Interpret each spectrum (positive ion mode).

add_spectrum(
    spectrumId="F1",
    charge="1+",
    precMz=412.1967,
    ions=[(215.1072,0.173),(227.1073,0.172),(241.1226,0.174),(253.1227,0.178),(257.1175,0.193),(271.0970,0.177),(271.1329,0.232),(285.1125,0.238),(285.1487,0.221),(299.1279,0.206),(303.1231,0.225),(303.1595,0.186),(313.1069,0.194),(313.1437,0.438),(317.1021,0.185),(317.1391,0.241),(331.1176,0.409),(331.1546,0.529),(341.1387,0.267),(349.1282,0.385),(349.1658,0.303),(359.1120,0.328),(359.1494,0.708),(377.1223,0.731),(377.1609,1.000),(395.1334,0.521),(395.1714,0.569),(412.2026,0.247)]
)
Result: Likely formula C20H26O8 ([M+NH4]+, ion C20H30NO8+). Estimated probability 0.97. Retention 281 s.
Assigned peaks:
m/z 215.1072 C14H15O2+
m/z 253.1227 C17H17O2+
m/z 271.1329 C17H19O3+
m/z 285.1125 C17H17O4+
m/z 285.1487 C18H21O3+
m/z 299.1279 C18H19O4+
m/z 303.1231 C17H19O5+
m/z 303.1595 C18H23O4+
m/z 313.1069 C18H17O5+ loss of C2H13NO3
m/z 313.1437 C19H21O4+ loss of CH9NO4
m/z 317.1021 C17H17O6+ loss of C3H13NO2
m/z 317.1391 C18H21O5+ loss of C2H9NO3
m/z 331.1176 C18H19O6+ loss of C2H11NO2
m/z 331.1546 C19H23O5+ loss of CH7NO3
m/z 341.1387 C20H21O5+ loss of H9NO3
m/z 349.1282 C18H21O7+ loss of C2H9NO
m/z 349.1658 C19H25O6+ loss of CH5NO2
m/z 359.1494 C20H23O6+ loss of 2 H2O + NH3
m/z 377.1609 C20H25O7+ loss of H2O + NH3
m/z 395.1714 C20H27O8+ loss of NH3

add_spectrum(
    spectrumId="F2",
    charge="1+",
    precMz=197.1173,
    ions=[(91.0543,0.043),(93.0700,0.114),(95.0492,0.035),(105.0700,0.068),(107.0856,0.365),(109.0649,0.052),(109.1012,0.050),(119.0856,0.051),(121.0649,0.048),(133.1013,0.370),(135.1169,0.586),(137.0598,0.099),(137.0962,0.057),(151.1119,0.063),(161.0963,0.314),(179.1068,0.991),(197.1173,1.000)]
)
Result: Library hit: Loliolide; C11H16O3; [M+H]+; CC1(C)CC(O)CC2(C)OC(=O)C=C12. Retention 288 s.
Assigned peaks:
m/z 91.0543 C7H7+
m/z 93.0700 C7H9+
m/z 95.0492 C6H7O+
m/z 105.0700 C8H9+ loss of C3H8O3
m/z 107.0856 C8H11+ loss of C3H6O3
m/z 109.0649 C7H9O+ loss of C4H8O2
m/z 109.1012 C8H13+ loss of C3H4O3
m/z 119.0856 C9H11+ loss of C2H6O3
m/z 121.0649 C8H9O+ loss of C3H8O2
m/z 133.1013 C10H13+ loss of CH2O2 + H2O
m/z 135.1169 C10H15+ loss of CH2O3
m/z 137.0598 C8H9O2+ loss of C3H8O
m/z 137.0962 C9H13O+ loss of C2H4O2
m/z 151.1119 C10H15O+ loss of CH2O2
m/z 161.0963 C11H13O+ loss of 2 H2O
m/z 179.1068 C11H15O2+ loss of H2O
m/z 197.1173 C11H17O3+ precursor

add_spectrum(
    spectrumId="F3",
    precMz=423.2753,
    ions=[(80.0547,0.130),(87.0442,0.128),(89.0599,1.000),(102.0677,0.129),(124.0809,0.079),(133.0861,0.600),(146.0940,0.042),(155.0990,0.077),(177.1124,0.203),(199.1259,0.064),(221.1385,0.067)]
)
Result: Unassigned. Retention 299 s.

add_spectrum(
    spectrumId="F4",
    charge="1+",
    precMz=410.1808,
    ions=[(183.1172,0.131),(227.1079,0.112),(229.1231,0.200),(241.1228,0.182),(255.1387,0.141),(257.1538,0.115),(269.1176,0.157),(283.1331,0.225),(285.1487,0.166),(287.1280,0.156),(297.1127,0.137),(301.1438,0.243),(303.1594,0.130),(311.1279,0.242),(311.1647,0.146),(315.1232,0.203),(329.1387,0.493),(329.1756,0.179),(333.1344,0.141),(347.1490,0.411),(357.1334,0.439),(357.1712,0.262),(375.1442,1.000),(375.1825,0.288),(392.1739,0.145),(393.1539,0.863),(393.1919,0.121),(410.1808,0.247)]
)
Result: Composition C20H28NO8+; not identified further. Estimated probability 1.00. Retention 302 s.
Assigned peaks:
m/z 183.1172 C14H15+
m/z 227.1079 C15H15O2+
m/z 229.1231 C15H17O2+
m/z 241.1228 C16H17O2+
m/z 255.1387 C17H19O2+
m/z 257.1538 C17H21O2+
m/z 269.1176 C17H17O3+
m/z 283.1331 C18H19O3+
m/z 285.1487 C18H21O3+
m/z 287.1280 C17H19O4+
m/z 297.1127 C18H17O4+
m/z 301.1438 C18H21O4+
m/z 303.1594 C18H23O4+
m/z 311.1279 C19H19O4+ loss of CH9NO4
m/z 315.1232 C18H19O5+ loss of C2H9NO3
m/z 329.1387 C19H21O5+ loss of CH7NO3
m/z 333.1344 C18H21O6+ loss of C2H7NO2
m/z 347.1490 C19H23O6+ loss of CH5NO2
m/z 357.1334 C20H21O6+ loss of 2 H2O + NH3
m/z 375.1442 C20H23O7+ loss of H2O + NH3
m/z 393.1539 C20H25O8+ loss of NH3
m/z 410.1808 C20H28NO8+ precursor

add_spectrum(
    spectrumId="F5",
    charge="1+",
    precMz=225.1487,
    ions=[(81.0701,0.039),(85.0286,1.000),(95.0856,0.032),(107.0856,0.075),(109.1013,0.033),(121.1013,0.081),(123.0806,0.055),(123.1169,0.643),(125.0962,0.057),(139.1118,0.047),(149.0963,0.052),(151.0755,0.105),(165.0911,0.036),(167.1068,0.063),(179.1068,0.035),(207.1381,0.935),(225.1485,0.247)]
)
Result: Likely formula C13H20O3 ([M+H]+, ion C13H21O3+). Estimated probability 0.96. Retention 303 s.
Assigned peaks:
m/z 85.0286 C4H5O2+
m/z 107.0856 C8H11+
m/z 121.1013 C9H13+
m/z 123.0806 C8H11O+
m/z 123.1169 C9H15+
m/z 125.0962 C8H13O+
m/z 139.1118 C9H15O+ loss of C4H6O2
m/z 149.0963 C10H13O+ loss of C3H8O2
m/z 151.0755 C9H11O2+ loss of C4H10O
m/z 167.1068 C10H15O2+ loss of C3H6O
m/z 207.1381 C13H19O2+ loss of H2O
m/z 225.1485 C13H21O3+ precursor

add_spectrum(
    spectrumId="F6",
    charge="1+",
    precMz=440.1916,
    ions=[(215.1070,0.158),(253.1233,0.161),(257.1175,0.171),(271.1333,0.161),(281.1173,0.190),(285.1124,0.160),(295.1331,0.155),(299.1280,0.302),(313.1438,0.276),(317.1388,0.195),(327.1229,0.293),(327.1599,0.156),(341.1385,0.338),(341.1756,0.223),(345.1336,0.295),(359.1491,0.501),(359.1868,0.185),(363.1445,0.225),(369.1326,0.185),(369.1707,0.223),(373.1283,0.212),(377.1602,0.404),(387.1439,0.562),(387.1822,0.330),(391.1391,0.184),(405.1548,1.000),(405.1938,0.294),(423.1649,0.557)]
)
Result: Likely formula C21H26O9 ([M+NH4]+, ion C21H30NO9+). Estimated probability 0.98. Retention 316 s.
Assigned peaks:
m/z 215.1070 C14H15O2+
m/z 257.1175 C16H17O3+
m/z 271.1333 C17H19O3+
m/z 281.1173 C18H17O3+
m/z 295.1331 C19H19O3+
m/z 299.1280 C18H19O4+
m/z 313.1438 C19H21O4+
m/z 317.1388 C18H21O5+
m/z 327.1229 C19H19O5+
m/z 327.1599 C20H23O4+
m/z 341.1385 C20H21O5+ loss of CH9NO4
m/z 345.1336 C19H21O6+ loss of C2H9NO3
m/z 359.1491 C20H23O6+ loss of CH7NO3
m/z 363.1445 C19H23O7+ loss of C2H7NO2
m/z 369.1326 C21H21O6+ loss of H9NO3
m/z 373.1283 C20H21O7+ loss of CH9NO2
m/z 377.1602 C20H25O7+ loss of CH5NO2
m/z 387.1439 C21H23O7+ loss of 2 H2O + NH3
m/z 391.1391 C20H23O8+ loss of CH7NO
m/z 405.1548 C21H25O8+ loss of H2O + NH3
m/z 423.1649 C21H27O9+ loss of NH3

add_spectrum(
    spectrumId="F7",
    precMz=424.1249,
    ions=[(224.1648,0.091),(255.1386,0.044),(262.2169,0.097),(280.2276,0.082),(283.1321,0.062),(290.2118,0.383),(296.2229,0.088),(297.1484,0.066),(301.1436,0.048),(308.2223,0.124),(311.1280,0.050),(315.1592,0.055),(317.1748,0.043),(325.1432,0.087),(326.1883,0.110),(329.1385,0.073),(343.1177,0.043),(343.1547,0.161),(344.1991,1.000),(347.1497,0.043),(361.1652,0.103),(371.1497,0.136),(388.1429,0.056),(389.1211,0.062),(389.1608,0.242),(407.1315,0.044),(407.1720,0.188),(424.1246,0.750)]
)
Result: Unassigned. Retention 320 s.

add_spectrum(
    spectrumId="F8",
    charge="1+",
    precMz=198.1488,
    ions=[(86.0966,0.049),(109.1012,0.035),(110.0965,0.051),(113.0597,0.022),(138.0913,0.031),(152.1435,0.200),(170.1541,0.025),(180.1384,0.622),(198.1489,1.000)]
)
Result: Composition C11H20NO2+; not identified further. Estimated probability 1.00. Retention 325 s.
Assigned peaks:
m/z 86.0966 C5H12N+
m/z 109.1012 C8H13+ loss of C3H7NO2
m/z 110.0965 C7H12N+ loss of C4H8O2
m/z 138.0913 C8H12NO+ loss of C3H8O
m/z 152.1435 C10H18N+ loss of CH2O2
m/z 170.1541 C10H20NO+ loss of CO
m/z 180.1384 C11H18NO+ loss of H2O
m/z 198.1489 C11H20NO2+ precursor

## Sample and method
Source given for the study: Ocean Environmental Samples
MS platform: Q Exactive
Method: Q Exactive LC-MS
Dataset: 220420 PlumesBlooms EnvMetabOrbi
